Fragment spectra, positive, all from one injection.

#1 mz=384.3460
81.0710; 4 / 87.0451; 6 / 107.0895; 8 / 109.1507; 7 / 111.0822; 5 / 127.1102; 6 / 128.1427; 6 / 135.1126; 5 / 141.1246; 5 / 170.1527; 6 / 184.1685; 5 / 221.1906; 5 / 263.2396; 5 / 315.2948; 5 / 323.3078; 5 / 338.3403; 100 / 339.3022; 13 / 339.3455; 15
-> The ion is C23H46NO3+. Estimated probability 0.95. It comes off at 7.7 min.
Annotated peaks: m/z 128.1427 C8H18N+; m/z 170.1527 C10H20NO+; m/z 184.1685 C11H22NO+; m/z 338.3403 C22H44NO+ loss of CH2O2

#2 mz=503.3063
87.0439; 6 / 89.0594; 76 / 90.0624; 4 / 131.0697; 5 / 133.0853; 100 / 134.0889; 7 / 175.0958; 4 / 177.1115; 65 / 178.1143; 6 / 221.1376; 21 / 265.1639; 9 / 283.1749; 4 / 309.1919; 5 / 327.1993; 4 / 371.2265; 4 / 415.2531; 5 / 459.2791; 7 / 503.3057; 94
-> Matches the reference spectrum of undecaethylene glycol. Formula C22H46O12, ion [M+H]+, structure C(COCCOCCOCCOCCOCCOCCOCCOCCOCCO)OCCO. Isomers are not excluded. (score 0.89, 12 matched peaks). It comes off at 2.8 min.
Annotated peaks: m/z 87.0439 C4H7O2+; m/z 89.0594 C4H9O2+ from *CCOCCO; m/z 131.0697 C6H11O3+; m/z 175.0958 C8H15O4+; m/z 221.1376 C10H21O5+ from *CCOCCOCCOCCOCCO; m/z 265.1639 C12H25O6+ from *CCOCCOCCOCCOCCOCCO; m/z 283.1749 C12H27O7+ from *OCCOCCOCCOCCOCCOCCO; m/z 327.1993 C14H31O8+ from *OCCOCCOCCOCCOCCOCCOCCO; m/z 503.3057 C22H47O12+ precursor

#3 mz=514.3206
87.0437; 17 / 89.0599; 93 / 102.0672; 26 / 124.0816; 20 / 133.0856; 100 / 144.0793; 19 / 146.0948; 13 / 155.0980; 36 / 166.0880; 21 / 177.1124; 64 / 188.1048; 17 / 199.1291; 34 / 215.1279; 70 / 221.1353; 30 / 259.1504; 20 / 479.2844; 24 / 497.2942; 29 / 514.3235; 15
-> C23H48NO11+; most likely C23H44O11 as [M+NH4]+. No structure assigned. Estimated probability 0.91. It comes off at 3.8 min.
Structure candidates for C23H44O11 [M+NH4]+, most likely first: 18% O=C(O)CCCCCCCC(=O)OCCOCCOCCOCCOCCOCCOCCO (in silico); 82% something else
Annotated peaks: m/z 87.0437 C4H7O2+; m/z 89.0599 C4H9O2+; m/z 215.1279 C11H19O4+; m/z 479.2844 C23H43O10+ loss of H2O + NH3; m/z 497.2942 C23H45O11+ loss of NH3; m/z 514.3235 C23H48NO11+ precursor

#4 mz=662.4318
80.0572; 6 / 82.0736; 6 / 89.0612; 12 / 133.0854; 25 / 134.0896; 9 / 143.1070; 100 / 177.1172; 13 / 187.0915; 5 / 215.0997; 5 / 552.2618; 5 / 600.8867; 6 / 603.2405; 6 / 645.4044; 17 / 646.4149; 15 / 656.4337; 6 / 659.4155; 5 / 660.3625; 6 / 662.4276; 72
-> The ion is C30H64NO14+. Estimated probability 0.95. It comes off at 4.5 min.
Annotated peaks: m/z 143.1070 C8H15O2+; m/z 645.4044 C30H61O14+ loss of NH3; m/z 662.4276 C30H64NO14+ precursor

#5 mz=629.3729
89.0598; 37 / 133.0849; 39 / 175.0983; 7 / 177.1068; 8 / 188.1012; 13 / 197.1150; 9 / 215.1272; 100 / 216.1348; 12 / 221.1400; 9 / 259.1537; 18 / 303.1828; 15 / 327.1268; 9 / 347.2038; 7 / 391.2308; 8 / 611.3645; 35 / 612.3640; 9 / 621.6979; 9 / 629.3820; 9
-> C29H57O14+; most likely C29H56O14 as [M+H]+. No structure assigned. Estimated probability 0.94. It comes off at 4.0 min.
Structure candidates for C29H56O14 [M+H]+, most likely first: 20% O=C(O)CCCCCCCC(=O)OCCOCCOCCOCCOCCOCCOCCOCCOCCOCCO (in silico); 80% something else
Annotated peaks: m/z 89.0598 C4H9O2+; m/z 215.1272 C11H19O4+; m/z 259.1537 C13H23O5+; m/z 327.1268 C12H23O10+; m/z 347.2038 C17H31O7+; m/z 391.2308 C19H35O8+; m/z 611.3645 C29H55O13+ loss of H2O

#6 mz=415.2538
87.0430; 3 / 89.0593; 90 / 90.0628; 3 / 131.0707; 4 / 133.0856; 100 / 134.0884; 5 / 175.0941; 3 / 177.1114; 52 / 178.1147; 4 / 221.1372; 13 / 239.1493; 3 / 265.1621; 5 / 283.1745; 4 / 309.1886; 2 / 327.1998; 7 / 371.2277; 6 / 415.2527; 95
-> C18H38O10, seen as [M+H]+. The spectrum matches Nonaethylene glycol, OCCOCCOCCOCCOCCOCCOCCOCCOCCO (MSI level 2). Regioisomers cannot be ruled out by MS2. Compound class: Organic oxygen compounds > Organooxygen compounds. It comes off at 2.7 min.
Annotated peaks: m/z 87.0430 C4H7O2+; m/z 89.0593 C4H9O2+ from *CCOCCO; m/z 131.0707 C6H11O3+; m/z 221.1372 C10H21O5+ from *CCOCCOCCOCCOCCO; m/z 239.1493 C10H23O6+ from *OCCOCCOCCOCCOCCO; m/z 283.1745 C12H27O7+ from *OCCOCCOCCOCCOCCOCCO; m/z 309.1886 C14H29O7+ from *CCOCCOCCOCCOCCOCCOCCO; m/z 327.1998 C14H31O8+ from *OCCOCCOCCOCCOCCOCCOCCO; m/z 371.2277 C16H35O9+ loss of C2H4O; m/z 415.2527 C18H39O10+ precursor

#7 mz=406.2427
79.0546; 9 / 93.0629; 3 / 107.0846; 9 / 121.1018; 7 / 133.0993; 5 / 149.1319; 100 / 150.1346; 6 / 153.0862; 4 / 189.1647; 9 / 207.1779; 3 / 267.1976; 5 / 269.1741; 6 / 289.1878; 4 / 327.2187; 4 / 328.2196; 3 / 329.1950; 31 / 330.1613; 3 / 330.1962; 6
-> C19H36NO8+; most likely C19H32O8 as [M+NH4]+. No structure assigned. Estimated probability 0.95. It comes off at 5.2 min.
Annotated peaks: m/z 79.0546 C6H7+; m/z 107.0846 C8H11+; m/z 121.1018 C9H13+; m/z 149.1319 C11H17+; m/z 269.1741 C15H25O4+ loss of C4H11NO4; m/z 329.1950 C17H29O6+ loss of C2H7NO2

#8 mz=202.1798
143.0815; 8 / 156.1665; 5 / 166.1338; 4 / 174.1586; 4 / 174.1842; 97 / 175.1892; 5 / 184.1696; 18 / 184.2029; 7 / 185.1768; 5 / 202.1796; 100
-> C11H24NO2+; most likely C11H23NO2 as [M+H]+. No structure assigned. Estimated probability 0.94. It comes off at 4.4 min.
Structure candidates for C11H23NO2 [M+H]+, most likely first: 18% CCCCCCCCN(C=O)CCO (in silico); 82% something else
Annotated peaks: m/z 174.1842 C10H24NO+ loss of CO; m/z 184.1696 C11H22NO+ loss of H2O; m/z 202.1796 C11H24NO2+ precursor

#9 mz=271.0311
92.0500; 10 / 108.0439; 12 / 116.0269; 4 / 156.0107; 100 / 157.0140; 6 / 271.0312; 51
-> [M+H]+, C9H10N4O2S2, Cc1nnc(NS(=O)(=O)c2ccc(N)cc2)s1, sulfamethizole [level 2] Regioisomers cannot be ruled out by MS2. It comes off at 2.6 min.
Annotated peaks: m/z 92.0500 C6H6N+ from *c1ccc(N)cc1; m/z 108.0439 C6H6NO+ loss of C3H5N3OS2; m/z 116.0269 C3H6N3S+ loss of C6H5NO2S; m/z 156.0107 C6H6NO2S+ from *S(=O)(=O)c1ccc(N)cc1; m/z 271.0312 C9H11N4O2S2+ precursor

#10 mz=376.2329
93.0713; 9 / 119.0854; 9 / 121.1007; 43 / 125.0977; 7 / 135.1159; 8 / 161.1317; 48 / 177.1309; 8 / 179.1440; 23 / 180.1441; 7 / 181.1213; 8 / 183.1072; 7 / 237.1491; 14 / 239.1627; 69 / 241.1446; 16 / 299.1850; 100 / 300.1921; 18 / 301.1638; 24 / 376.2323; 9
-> C18H34NO7+; most likely C18H30O7 as [M+NH4]+. No structure assigned. Estimated probability 0.95. It comes off at 4.7 min.
Annotated peaks: m/z 119.0854 C9H11+; m/z 121.1007 C9H13+; m/z 135.1159 C10H15+; m/z 161.1317 C12H17+; m/z 181.1213 C11H17O2+ loss of C7H17NO5; m/z 239.1627 C14H23O3+ loss of C4H11NO4; m/z 241.1446 C16H19NO+•; m/z 299.1850 C16H27O5+ loss of C2H7NO2; m/z 301.1638 C15H25O6+ loss of C3H9NO; m/z 376.2323 C18H34NO7+ precursor

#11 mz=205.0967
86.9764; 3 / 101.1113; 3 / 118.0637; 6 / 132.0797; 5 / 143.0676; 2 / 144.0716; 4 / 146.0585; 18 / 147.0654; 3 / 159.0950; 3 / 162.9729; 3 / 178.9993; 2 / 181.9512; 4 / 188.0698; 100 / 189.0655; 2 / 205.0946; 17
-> [M+H]+, C11H12N2O2, NC(Cc1c[nH]c2ccccc12)C(=O)O, Tryptophan [level 2] The spectrum does not separate it from O=C(O)CNCc1c[nH]c2ccccc12. (Organoheterocyclic compounds > Indoles and derivatives). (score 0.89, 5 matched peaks). It comes off at 1.8 min.
Annotated peaks: m/z 132.0797 C9H10N+ loss of C2H3NO2; m/z 188.0698 C11H10NO2+ loss of NH3; m/z 205.0946 C11H13N2O2+ precursor

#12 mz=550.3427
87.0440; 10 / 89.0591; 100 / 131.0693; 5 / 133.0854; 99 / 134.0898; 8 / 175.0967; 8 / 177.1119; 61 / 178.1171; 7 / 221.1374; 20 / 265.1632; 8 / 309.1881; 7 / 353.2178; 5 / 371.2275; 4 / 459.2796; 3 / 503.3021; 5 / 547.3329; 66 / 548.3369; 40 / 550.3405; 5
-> C23H52NO13+; most likely C23H48O13 as [M+NH4]+. No structure assigned. Class: Organooxygen compounds. Estimated probability 0.99. It comes off at 2.9 min.
Structure candidates for C23H48O13 [M+NH4]+, most likely first: 6% OCCOCCOCCOCCOCCOCCOCCOCCOCCOCCOCCOCO (in silico); 5% OCCOCCOCCOCCOCCOCCOCCOCCOCCOCCOCC(O)CO (in silico); 89% something else
Annotated peaks: m/z 87.0440 C4H7O2+; m/z 89.0591 C4H9O2+; m/z 131.0693 C6H11O3+; m/z 175.0967 C8H15O4+; m/z 221.1374 C10H21O5+; m/z 265.1632 C12H25O6+; m/z 503.3021 C22H47O12+ loss of CH5NO

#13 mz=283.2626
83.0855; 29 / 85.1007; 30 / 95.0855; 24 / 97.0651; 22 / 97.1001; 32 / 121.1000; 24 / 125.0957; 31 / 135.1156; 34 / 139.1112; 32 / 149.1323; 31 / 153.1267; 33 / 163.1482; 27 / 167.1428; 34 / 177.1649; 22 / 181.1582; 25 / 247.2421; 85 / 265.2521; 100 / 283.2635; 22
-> The ion is C18H35O2+. Estimated probability 1.00. It comes off at 6.5 min.
Annotated peaks: m/z 83.0855 C6H11+; m/z 85.1007 C6H13+ loss of C12H22O2; m/z 95.0855 C7H11+ loss of C11H24O2; m/z 97.0651 C6H9O+ loss of C12H26O; m/z 97.1001 C7H13+ loss of C11H22O2; m/z 121.1000 C9H13+ loss of C9H22O2; m/z 125.0957 C8H13O+ loss of C10H22O; m/z 135.1156 C10H15+ loss of C8H20O2; m/z 139.1112 C9H15O+ loss of C9H20O; m/z 149.1323 C11H17+ loss of C7H18O2; m/z 153.1267 C10H17O+ loss of C8H18O; m/z 167.1428 C11H19O+ loss of C7H16O; m/z 181.1582 C12H21O+ loss of C6H14O; m/z 247.2421 C18H31+ loss of 2 H2O; m/z 265.2521 C18H33O+ loss of H2O; m/z 283.2635 C18H35O2+ precursor

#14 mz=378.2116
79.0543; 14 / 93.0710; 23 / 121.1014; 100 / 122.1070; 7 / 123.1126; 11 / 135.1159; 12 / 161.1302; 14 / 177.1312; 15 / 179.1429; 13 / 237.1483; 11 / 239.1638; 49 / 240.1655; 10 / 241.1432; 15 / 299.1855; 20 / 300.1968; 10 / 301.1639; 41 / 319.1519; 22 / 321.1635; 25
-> C17H32NO8+; most likely C17H28O8 as [M+NH4]+. No structure assigned. Class: Carboxylic acids and derivatives. Estimated probability 0.94. It comes off at 4.7 min.
Structure candidates for C17H28O8 [M+NH4]+, most likely first: 14% [5-acetyloxy-3,3-bis(2-acetyloxyethyl)pentyl] acetate, CC(=O)OCCC(CCOC(C)=O)(CCOC(C)=O)CCOC(C)=O; 11% 4,6,8-triacetyloxynonan-2-yl acetate, CC(=O)OC(C)CC(CC(CC(C)OC(C)=O)OC(C)=O)OC(C)=O; 6% [(2R,3R,4R,5S)-3,4,5-triacetyloxynonan-2-yl] acetate, CCCCC(OC(C)=O)C(OC(C)=O)C(OC(C)=O)C(C)OC(C)=O; 3% CC(=O)OCC(CCCCCC(COC(C)=O)OC(C)=O)OC(C)=O (in silico); 66% something else
Annotated peaks: m/z 79.0543 C6H7+; m/z 121.1014 C9H13+; m/z 135.1159 C10H15+; m/z 179.1429 C12H19O+ loss of C5H13NO7; m/z 237.1483 C14H21O3+ loss of C3H11NO5; m/z 239.1638 C14H23O3+ loss of C3H9NO5; m/z 241.1432 C13H21O4+ loss of C4H11NO4; m/z 299.1855 C16H27O5+ loss of CH5NO3; m/z 301.1639 C15H25O6+ loss of C2H7NO2

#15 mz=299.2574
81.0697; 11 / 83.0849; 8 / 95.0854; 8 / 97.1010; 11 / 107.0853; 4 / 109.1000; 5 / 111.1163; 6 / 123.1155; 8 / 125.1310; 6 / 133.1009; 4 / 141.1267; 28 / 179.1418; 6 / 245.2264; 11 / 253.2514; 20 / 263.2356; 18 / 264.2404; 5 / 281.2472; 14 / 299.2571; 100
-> The ion is C18H35O3+. Class: Fatty Acyls. Estimated probability 1.00. It comes off at 6.7 min.
Annotated peaks: m/z 81.0697 C6H9+; m/z 83.0849 C6H11+; m/z 95.0854 C7H11+; m/z 97.1010 C7H13+; m/z 107.0853 C8H11+ loss of C10H24O3; m/z 109.1000 C8H13+ loss of C10H22O3; m/z 111.1163 C8H15+ loss of C10H20O3; m/z 141.1267 C9H17O+ loss of C9H18O2; m/z 245.2264 C18H29+ loss of 3 H2O; m/z 253.2514 C17H33O+ loss of CH2O2; m/z 263.2356 C18H31O+ loss of 2 H2O; m/z 281.2472 C18H33O2+ loss of H2O; m/z 299.2571 C18H35O3+ precursor

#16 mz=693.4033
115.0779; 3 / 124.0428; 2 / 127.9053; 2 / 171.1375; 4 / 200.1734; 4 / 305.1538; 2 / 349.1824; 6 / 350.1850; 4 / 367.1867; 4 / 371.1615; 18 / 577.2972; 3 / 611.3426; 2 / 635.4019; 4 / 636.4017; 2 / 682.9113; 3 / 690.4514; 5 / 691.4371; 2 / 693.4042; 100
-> Formula C40H49FN8O2 ([M+H]+), rings plus double bonds: 20. No structure assigned. It comes off at 5.7 min.
Annotated peaks: m/z 124.0428 C6H5FN2+•; m/z 171.1375 C10H19O2+; m/z 305.1538 C21H21O2+; m/z 349.1824 C21H22FN4+; m/z 350.1850 C21H24N3O2+; m/z 577.2972 C36H38FN4O2+ loss of C4H12N4; m/z 636.4017 C38H50N7O2+ loss of C2FN; m/z 693.4042 C40H50FN8O2+ precursor

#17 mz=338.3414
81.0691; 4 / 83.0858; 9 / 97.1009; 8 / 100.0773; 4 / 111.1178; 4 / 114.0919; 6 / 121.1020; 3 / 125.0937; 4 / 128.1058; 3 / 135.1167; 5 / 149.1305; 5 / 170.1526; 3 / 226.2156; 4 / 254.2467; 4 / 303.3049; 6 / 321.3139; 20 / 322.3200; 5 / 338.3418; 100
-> C22H44NO+; most likely C22H43NO as [M+H]+. No structure assigned. Estimated probability 0.96. It comes off at 8.4 min.
Annotated peaks: m/z 81.0691 C6H9+; m/z 83.0858 C6H11+; m/z 97.1009 C7H13+; m/z 114.0919 C6H12NO+; m/z 128.1058 C7H14NO+; m/z 135.1167 C10H15+; m/z 170.1526 C10H20NO+ loss of C12H24; m/z 226.2156 C14H28NO+ loss of C8H16; m/z 254.2467 C16H32NO+ loss of C6H12; m/z 303.3049 C22H39+ loss of H2O + NH3; m/z 321.3139 C22H41O+ loss of NH3; m/z 338.3418 C22H44NO+ precursor

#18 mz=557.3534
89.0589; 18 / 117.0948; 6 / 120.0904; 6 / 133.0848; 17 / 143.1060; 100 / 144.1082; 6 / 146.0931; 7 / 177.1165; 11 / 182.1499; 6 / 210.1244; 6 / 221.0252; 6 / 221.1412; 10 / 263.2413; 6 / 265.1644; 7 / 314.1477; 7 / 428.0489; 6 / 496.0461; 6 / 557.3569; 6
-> The ion is C26H53O12+. Estimated probability 0.95. It comes off at 4.4 min.
Annotated peaks: m/z 89.0589 C4H9O2+; m/z 143.1060 C8H15O2+; m/z 265.1644 C12H25O6+; m/z 557.3569 C26H53O12+ precursor

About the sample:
Species: Homo sapiens
Mass spectrometer: maXis impact HD
Run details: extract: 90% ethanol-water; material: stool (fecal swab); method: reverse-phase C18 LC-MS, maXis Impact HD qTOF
Title: American Gut Phase 1 - Metabolomics
Tags: human, stool, fecal, metabolome
